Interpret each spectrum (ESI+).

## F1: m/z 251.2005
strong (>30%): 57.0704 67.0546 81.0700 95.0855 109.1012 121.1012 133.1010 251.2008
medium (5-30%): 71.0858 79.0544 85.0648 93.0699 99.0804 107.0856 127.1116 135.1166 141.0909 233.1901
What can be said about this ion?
Ion formula C16H27O2+; adduct and structure open. Estimated probability 1.00. Retention time: 366 s.
Peaks: m/z 57.0704 C4H9+ | m/z 67.0546 C5H7+ | m/z 71.0858 C5H11+ | m/z 79.0544 C6H7+ | m/z 81.0700 C6H9+ | m/z 85.0648 C5H9O+ | m/z 93.0699 C7H9+ | m/z 95.0855 C7H11+ | m/z 99.0804 C6H11O+ | m/z 107.0856 C8H11+ | m/z 109.1012 C8H13+ | m/z 121.1012 C9H13+ | m/z 127.1116 C8H15O+ | m/z 133.1010 C10H13+ | m/z 135.1166 C10H15+ | m/z 141.0909 C8H13O2+ | m/z 233.1901 C16H25O+ | m/z 251.2008 precursor

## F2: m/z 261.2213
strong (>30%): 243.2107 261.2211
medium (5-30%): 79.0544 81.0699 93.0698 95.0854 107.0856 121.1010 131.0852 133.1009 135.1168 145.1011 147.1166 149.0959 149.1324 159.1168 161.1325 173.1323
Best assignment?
Ion formula C18H29O+; adduct and structure open. Class: Fatty Acyls. Estimated probability 1.00. Retention time: 366 s.
Peaks: m/z 79.0544 C6H7+ | m/z 81.0699 C6H9+ | m/z 93.0698 C7H9+ | m/z 95.0854 C7H11+ | m/z 107.0856 C8H11+ | m/z 121.1010 C9H13+ | m/z 131.0852 C10H11+ | m/z 133.1009 C10H13+ | m/z 135.1168 C10H15+ | m/z 145.1011 C11H13+ | m/z 147.1166 C11H15+ | m/z 149.0959 C10H13O+ | m/z 149.1324 C11H17+ | m/z 159.1168 C12H15+ | m/z 161.1325 C12H17+ | m/z 173.1323 C13H17+ | m/z 243.2107 C18H27+ | m/z 261.2211 precursor

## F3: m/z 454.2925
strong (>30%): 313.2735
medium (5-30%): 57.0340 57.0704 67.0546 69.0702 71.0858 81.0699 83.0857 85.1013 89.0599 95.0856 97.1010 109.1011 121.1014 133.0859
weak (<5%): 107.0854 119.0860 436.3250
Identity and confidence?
lysophosphatidylethanolamine; LPE 16:0; C21H44NO7P; [M+H]+. Branching and the place of the chain on the backbone are not determined. Retention time: 366 s.
Peaks: m/z 57.0340 C3H5O+ | m/z 57.0704 C4H9+ | m/z 67.0546 C5H7+ | m/z 69.0702 C5H9+ | m/z 71.0858 C5H11+ | m/z 81.0699 C6H9+ | m/z 83.0857 C6H11+ | m/z 85.1013 C6H13+ | m/z 89.0599 C4H9O2+ | m/z 95.0856 C7H11+ | m/z 97.1010 C7H13+ | m/z 107.0854 C8H11+ | m/z 109.1011 C8H13+ | m/z 119.0860 C9H11+ | m/z 121.1014 C9H13+ | m/z 133.0859 C6H13O3+ | m/z 313.2735 C19H37O3+

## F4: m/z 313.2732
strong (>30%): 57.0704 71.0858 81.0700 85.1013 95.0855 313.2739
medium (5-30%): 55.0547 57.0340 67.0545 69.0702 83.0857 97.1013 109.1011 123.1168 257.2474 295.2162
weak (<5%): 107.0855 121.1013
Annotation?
Ion formula C19H37O3+; adduct and structure open. Class: Glycerolipids. Possibly formed in the source. Estimated probability 1.00. Retention time: 367 s.
Peaks: m/z 55.0547 C4H7+ | m/z 57.0340 C3H5O+ | m/z 57.0704 C4H9+ | m/z 67.0545 C5H7+ | m/z 69.0702 C5H9+ | m/z 71.0858 C5H11+ | m/z 81.0700 C6H9+ | m/z 83.0857 C6H11+ | m/z 85.1013 C6H13+ | m/z 95.0855 C7H11+ | m/z 97.1013 C7H13+ | m/z 107.0855 C8H11+ | m/z 109.1011 C8H13+ | m/z 121.1013 C9H13+ | m/z 123.1168 C9H15+ | m/z 257.2474 C16H33O2+ | m/z 313.2739 precursor

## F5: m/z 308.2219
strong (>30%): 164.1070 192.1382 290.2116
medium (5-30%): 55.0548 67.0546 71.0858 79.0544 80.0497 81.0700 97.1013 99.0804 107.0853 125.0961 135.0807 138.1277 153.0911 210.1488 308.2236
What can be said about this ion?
Likely formula C18H29NO3 ([M+H]+, ion C18H30NO3+). Estimated probability 0.93. Retention time: 368 s.
Peaks: m/z 55.0548 C4H7+ | m/z 67.0546 C5H7+ | m/z 71.0858 C5H11+ | m/z 79.0544 C6H7+ | m/z 80.0497 C5H6N+ | m/z 81.0700 C6H9+ | m/z 97.1013 C7H13+ | m/z 99.0804 C6H11O+ | m/z 107.0853 C8H11+ | m/z 125.0961 C8H13O+ | m/z 135.0807 C9H11O+ | m/z 138.1277 C9H16N+ | m/z 153.0911 C9H13O2+ | m/z 164.1070 C10H14NO+ | m/z 192.1382 C12H18NO+ | m/z 210.1488 C12H20NO2+ | m/z 290.2116 C18H28NO2+ | m/z 308.2236 precursor

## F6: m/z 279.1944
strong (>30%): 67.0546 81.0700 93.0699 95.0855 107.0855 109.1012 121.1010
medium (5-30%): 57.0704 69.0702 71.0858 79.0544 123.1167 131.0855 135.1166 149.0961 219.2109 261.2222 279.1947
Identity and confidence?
Ion formula C17H27O3+; adduct and structure open. Estimated probability 0.98. Retention time: 368 s.
Peaks: m/z 57.0704 C4H9+ | m/z 67.0546 C5H7+ | m/z 69.0702 C5H9+ | m/z 71.0858 C5H11+ | m/z 79.0544 C6H7+ | m/z 81.0700 C6H9+ | m/z 93.0699 C7H9+ | m/z 95.0855 C7H11+ | m/z 107.0855 C8H11+ | m/z 109.1012 C8H13+ | m/z 121.1010 C9H13+ | m/z 123.1167 C9H15+ | m/z 131.0855 C10H11+ | m/z 135.1166 C10H15+ | m/z 149.0961 C10H13O+ | m/z 279.1947 precursor

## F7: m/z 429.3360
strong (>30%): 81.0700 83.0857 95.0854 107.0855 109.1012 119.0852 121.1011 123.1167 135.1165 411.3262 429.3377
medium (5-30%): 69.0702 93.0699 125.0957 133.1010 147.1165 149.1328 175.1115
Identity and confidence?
Ion formula C28H45O3+; adduct and structure open. This ion alone may not settle the call. Estimated probability 0.97. Retention time: 370 s.
Peaks: m/z 69.0702 C5H9+ | m/z 81.0700 C6H9+ | m/z 83.0857 C6H11+ | m/z 93.0699 C7H9+ | m/z 95.0854 C7H11+ | m/z 107.0855 C8H11+ | m/z 109.1012 C8H13+ | m/z 119.0852 C9H11+ | m/z 121.1011 C9H13+ | m/z 123.1167 C9H15+ | m/z 125.0957 C8H13O+ | m/z 133.1010 C10H13+ | m/z 135.1165 C10H15+ | m/z 147.1165 C11H15+ | m/z 149.1328 C11H17+ | m/z 175.1115 C12H15O+ | m/z 411.3262 C28H43O2+ | m/z 429.3377 precursor

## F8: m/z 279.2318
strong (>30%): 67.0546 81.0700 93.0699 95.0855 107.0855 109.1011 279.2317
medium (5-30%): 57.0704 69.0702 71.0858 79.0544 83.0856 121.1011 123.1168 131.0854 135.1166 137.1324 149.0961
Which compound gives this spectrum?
Ion formula C18H31O2+; adduct and structure open. Class: Fatty Acyls. Estimated probability 1.00. Retention time: 371 s.
Peaks: m/z 57.0704 C4H9+ | m/z 67.0546 C5H7+ | m/z 69.0702 C5H9+ | m/z 71.0858 C5H11+ | m/z 79.0544 C6H7+ | m/z 81.0700 C6H9+ | m/z 83.0856 C6H11+ | m/z 93.0699 C7H9+ | m/z 95.0855 C7H11+ | m/z 107.0855 C8H11+ | m/z 109.1011 C8H13+ | m/z 121.1011 C9H13+ | m/z 123.1168 C9H15+ | m/z 131.0854 C10H11+ | m/z 135.1166 C10H15+ | m/z 137.1324 C10H17+ | m/z 149.0961 C10H13O+ | m/z 279.2317 precursor

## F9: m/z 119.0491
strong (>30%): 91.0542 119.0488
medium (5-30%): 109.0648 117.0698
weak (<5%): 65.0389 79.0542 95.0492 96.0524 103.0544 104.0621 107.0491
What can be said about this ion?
Ion formula C8H7O+; adduct and structure open. Estimated probability 1.00. Retention time: 372 s.
Peaks: m/z 65.0389 C5H5+ | m/z 91.0542 C7H7+ | m/z 119.0488 precursor

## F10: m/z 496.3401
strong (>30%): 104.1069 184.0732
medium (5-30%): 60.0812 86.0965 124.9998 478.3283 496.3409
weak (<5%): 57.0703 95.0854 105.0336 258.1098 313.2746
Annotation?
[M+H]+ of LPC 16:0, C24H50NO7P (rule-based lipid annotation). Retention time: 375 s.
Peaks: m/z 60.0812 C3H10N+ | m/z 86.0965 C5H12N+ | m/z 104.1069 C5H14NO+ | m/z 124.9998 C2H6O4P+ | m/z 184.0732 C5H15NO4P+ | m/z 478.3283 C24H49NO6P+ | m/z 496.3409 precursor

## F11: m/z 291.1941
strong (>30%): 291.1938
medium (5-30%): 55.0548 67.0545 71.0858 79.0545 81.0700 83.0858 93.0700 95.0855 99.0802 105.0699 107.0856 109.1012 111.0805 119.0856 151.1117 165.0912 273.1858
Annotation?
Level 3: related to FA 18:4, with +O -H2 (+13.9793 Da). Likely C18H26O3, observed as [M+H]+. Suggests CH2 oxidized to a carbonyl. The link is tentative. Retention time: 376 s.
Peaks: m/z 55.0548 C4H7+ | m/z 67.0545 C5H7+ | m/z 71.0858 C5H11+ | m/z 79.0545 C6H7+ | m/z 81.0700 C6H9+ | m/z 83.0858 C6H11+ | m/z 93.0700 C7H9+ | m/z 95.0855 C7H11+ | m/z 99.0802 C6H11O+ | m/z 105.0699 C8H9+ | m/z 107.0856 C8H11+ | m/z 109.1012 C8H13+ | m/z 111.0805 C7H11O+ | m/z 119.0856 C9H11+ | m/z 151.1117 C10H15O+ | m/z 165.0912 C10H13O2+ | m/z 291.1938 precursor

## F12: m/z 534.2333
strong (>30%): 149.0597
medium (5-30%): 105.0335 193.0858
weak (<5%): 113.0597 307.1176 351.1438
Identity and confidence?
Likely formula C27H32O10 ([M+NH4]+, ion C27H36NO10+). Estimated probability 0.96. Retention time: 376 s.
Ranked candidates for C27H32O10 [M+NH4]+: 0.20 O=C(CCCC(=O)OCCOCCOC(=O)c1ccccc1)OCCOCCOC(=O)c1ccccc1 (in silico) | 0.80 not listed
Peaks: m/z 105.0335 C7H5O+ | m/z 113.0597 C6H9O2+ | m/z 149.0597 C9H9O2+ | m/z 193.0858 C11H13O3+

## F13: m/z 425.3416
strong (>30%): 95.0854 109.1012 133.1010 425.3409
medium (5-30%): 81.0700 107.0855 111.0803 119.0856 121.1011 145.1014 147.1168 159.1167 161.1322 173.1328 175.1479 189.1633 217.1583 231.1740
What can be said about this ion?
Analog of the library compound (CC(=CCCC(C)C1CCC2(C)C3=CCC4C(C)(C)C(=O)CCC4(C)C3CCC12C)C(=O)O); mass difference -30.0106, -CH2O. Likely C29H44O2, observed as [M+H]+. The link is tentative. Retention time: 377 s.
Peaks: m/z 81.0700 C6H9+ | m/z 95.0854 C7H11+ | m/z 107.0855 C8H11+ | m/z 109.1012 C8H13+ | m/z 111.0803 C7H11O+ | m/z 119.0856 C9H11+ | m/z 121.1011 C9H13+ | m/z 133.1010 C10H13+ | m/z 145.1014 C11H13+ | m/z 147.1168 C11H15+ | m/z 159.1167 C12H15+ | m/z 161.1322 C12H17+ | m/z 173.1328 C13H17+ | m/z 175.1479 C13H19+ | m/z 189.1633 C14H21+ | m/z 217.1583 C15H21O+ | m/z 425.3409 precursor

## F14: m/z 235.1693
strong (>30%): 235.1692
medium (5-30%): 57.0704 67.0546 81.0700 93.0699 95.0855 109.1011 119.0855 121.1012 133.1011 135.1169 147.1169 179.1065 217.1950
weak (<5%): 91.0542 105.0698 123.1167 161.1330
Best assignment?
Likely formula C15H22O2 ([M+H]+, ion C15H23O2+). Estimated probability 0.97. Retention time: 380 s.
Ranked candidates for C15H22O2 [M+H]+: 0.22 3,5-Ditert-butyl-4-hydroxybenzaldehyde, CC(C)(C)c1cc(C=O)cc(C(C)(C)C)c1O | 0.13 3,5-Di-tert-butylsalicylaldehyde, CC(C)(C)c1cc(C=O)c(O)c(C(C)(C)C)c1 | 0.04 3,5-Di-tert-butylbenzoic acid, CC(C)(C)c1cc(C(=O)O)cc(C(C)(C)C)c1 | 0.61 not listed
Peaks: m/z 57.0704 C4H9+ | m/z 67.0546 C5H7+ | m/z 81.0700 C6H9+ | m/z 91.0542 C7H7+ | m/z 93.0699 C7H9+ | m/z 95.0855 C7H11+ | m/z 105.0698 C8H9+ | m/z 109.1011 C8H13+ | m/z 119.0855 C9H11+ | m/z 121.1012 C9H13+ | m/z 123.1167 C9H15+ | m/z 133.1011 C10H13+ | m/z 135.1169 C10H15+ | m/z 147.1169 C11H15+ | m/z 161.1330 C12H17+ | m/z 179.1065 C11H15O2+ | m/z 235.1692 precursor

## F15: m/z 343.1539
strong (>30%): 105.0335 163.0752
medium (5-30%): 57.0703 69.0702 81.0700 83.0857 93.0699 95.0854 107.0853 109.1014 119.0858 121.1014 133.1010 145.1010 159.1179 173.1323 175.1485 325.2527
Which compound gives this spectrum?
Ion formula C20H23O5+; adduct and structure open. Estimated probability 0.99. Retention time: 381 s.
Peaks: m/z 57.0703 C4H9+ | m/z 69.0702 C5H9+ | m/z 81.0700 C6H9+ | m/z 83.0857 C6H11+ | m/z 93.0699 C7H9+ | m/z 95.0854 C7H11+ | m/z 105.0335 C7H5O+ | m/z 107.0853 C8H11+ | m/z 109.1014 C8H13+ | m/z 119.0858 C9H11+ | m/z 121.1014 C9H13+ | m/z 133.1010 C10H13+ | m/z 145.1010 C11H13+ | m/z 163.0752 C10H11O2+ | m/z 173.1323 C13H17+ | m/z 175.1485 C13H19+

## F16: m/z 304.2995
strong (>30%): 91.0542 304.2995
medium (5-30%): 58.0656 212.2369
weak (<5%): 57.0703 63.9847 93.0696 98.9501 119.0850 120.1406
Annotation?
Ion formula C21H38N+; adduct and structure open. Estimated probability 1.00. Retention time: 385 s.
Peaks: m/z 58.0656 C3H8N+ | m/z 91.0542 C7H7+ | m/z 212.2369 C14H30N+ | m/z 304.2995 precursor

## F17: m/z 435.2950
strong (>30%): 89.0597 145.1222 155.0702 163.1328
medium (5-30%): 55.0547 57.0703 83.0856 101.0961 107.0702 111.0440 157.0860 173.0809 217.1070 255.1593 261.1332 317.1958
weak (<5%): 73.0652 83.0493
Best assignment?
Neutral formula C22H42O8 ([M+H]+); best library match Bis[2-(2-butoxyethoxy)ethyl] hexandioate, SMILES CCCCOCCOCCOC(=O)CCCCC(=O)OCCOCCOCCCC. Retention time: 387 s.
Peaks: m/z 55.0547 C4H7+ | m/z 57.0703 C4H9+ (*CCCC) | m/z 73.0652 C4H9O+ (*OCCCC) | m/z 83.0493 C5H7O+ | m/z 83.0856 C6H11+ | m/z 89.0597 C4H9O2+ | m/z 101.0961 C6H13O+ (*CCOCCCC) | m/z 107.0702 C4H11O3+ | m/z 111.0440 C6H7O2+ | m/z 145.1222 C8H17O2+ (*CCOCCOCCCC) | m/z 155.0702 C8H11O3+ | m/z 157.0860 C8H13O3+ | m/z 163.1328 C8H19O3+ (*OCCOCCOCCCC) | m/z 173.0809 C8H13O4+ | m/z 217.1070 C10H17O5+ | m/z 261.1332 C12H21O6+ | m/z 317.1958 C16H29O6+ (*CCOC(=O)CCCCC(=O)OCCOCCOCCCC)

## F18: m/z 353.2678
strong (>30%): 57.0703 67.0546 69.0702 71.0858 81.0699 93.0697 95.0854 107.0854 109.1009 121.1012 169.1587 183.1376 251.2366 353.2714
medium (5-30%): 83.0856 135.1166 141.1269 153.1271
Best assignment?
Ion formula C21H37O4+; adduct and structure open. Estimated probability 1.00. Retention time: 387 s.
Peaks: m/z 57.0703 C4H9+ | m/z 67.0546 C5H7+ | m/z 69.0702 C5H9+ | m/z 71.0858 C5H11+ | m/z 81.0699 C6H9+ | m/z 83.0856 C6H11+ | m/z 93.0697 C7H9+ | m/z 95.0854 C7H11+ | m/z 107.0854 C8H11+ | m/z 109.1009 C8H13+ | m/z 121.1012 C9H13+ | m/z 135.1166 C10H15+ | m/z 141.1269 C9H17O+ | m/z 153.1271 C10H17O+ | m/z 169.1587 C11H21O+ | m/z 183.1376 C11H19O2+ | m/z 251.2366 C17H31O+ | m/z 353.2714 precursor

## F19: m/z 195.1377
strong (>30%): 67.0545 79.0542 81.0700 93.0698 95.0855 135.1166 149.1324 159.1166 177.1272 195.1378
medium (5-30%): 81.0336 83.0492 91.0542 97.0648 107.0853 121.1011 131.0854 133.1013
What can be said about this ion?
Ion formula C12H19O2+; adduct and structure open. Estimated probability 1.00. Retention time: 389 s.
Peaks: m/z 67.0545 C5H7+ | m/z 79.0542 C6H7+ | m/z 81.0336 C5H5O+ | m/z 81.0700 C6H9+ | m/z 83.0492 C5H7O+ | m/z 91.0542 C7H7+ | m/z 93.0698 C7H9+ | m/z 95.0855 C7H11+ | m/z 97.0648 C6H9O+ | m/z 107.0853 C8H11+ | m/z 121.1011 C9H13+ | m/z 131.0854 C10H11+ | m/z 133.1013 C10H13+ | m/z 135.1166 C10H15+ | m/z 149.1324 C11H17+ | m/z 159.1166 C12H15+ | m/z 177.1272 C12H17O+ | m/z 195.1378 precursor

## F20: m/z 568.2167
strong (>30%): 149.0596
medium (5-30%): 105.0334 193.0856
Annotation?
Likely formula C30H30O10 ([M+NH4]+, ion C30H34NO10+). Estimated probability 0.99. Retention time: 391 s.
Ranked candidates for C30H30O10 [M+NH4]+: 0.19 O=C(OCCOCCOC(=O)c1ccccc1C(=O)OCCOCCOC(=O)c1ccccc1)c1ccccc1 (in silico) | 0.81 not listed
Peaks: m/z 105.0334 C7H5O+ | m/z 149.0596 C9H9O2+ | m/z 193.0856 C11H13O3+

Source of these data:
Source given for the study: environmental samples
Mass spectrometer: Q Exactive
This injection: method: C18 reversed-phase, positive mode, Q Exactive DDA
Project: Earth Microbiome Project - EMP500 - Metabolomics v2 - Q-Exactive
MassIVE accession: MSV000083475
